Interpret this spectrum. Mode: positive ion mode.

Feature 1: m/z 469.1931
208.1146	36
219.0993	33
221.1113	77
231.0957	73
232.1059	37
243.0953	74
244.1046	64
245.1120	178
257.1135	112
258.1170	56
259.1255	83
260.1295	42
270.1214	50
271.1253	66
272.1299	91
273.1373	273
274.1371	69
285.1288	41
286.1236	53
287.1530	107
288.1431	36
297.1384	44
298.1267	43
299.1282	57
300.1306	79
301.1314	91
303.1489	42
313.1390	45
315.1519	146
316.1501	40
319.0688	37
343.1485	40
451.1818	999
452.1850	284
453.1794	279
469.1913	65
Level 4: C26H29ClN2O4 | [M+H]+. Retention time: 235 s.
Assigned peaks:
- 469.1913 C26H30ClN2O4+ precursor
- 451.1818 C26H28ClN2O3+ (loss of H2O)
- 343.1485 C21H24ClO2+ (loss of C5H6N2O2)
- 315.1519 C20H24ClO+ (loss of C6H6N2O3)
- 299.1282 C18H19O4+ (loss of C8H11ClN2)
- 286.1236 C20H16NO+ (loss of C6H14ClNO3)
- 285.1288 C21H17O+ (loss of C5H13ClN2O3)
- 274.1371 C17H21ClN+ (loss of C9H9NO4)
- 272.1299 C16H18NO3+ (loss of C10H12ClNO)
- 271.1253 C18H20Cl+ (loss of C8H10N2O4)
- 260.1295 C15H18NO3+
- 259.1255 C17H20Cl+
- 243.0953 C16H16Cl+

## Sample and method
Acquired on: microQTOF
Run type: standard
Method: microQTOF
Material: Ambiguine D isonitrile
Data set: Freshwater Cyanobacteria Standards University of Hawaii at Manoa
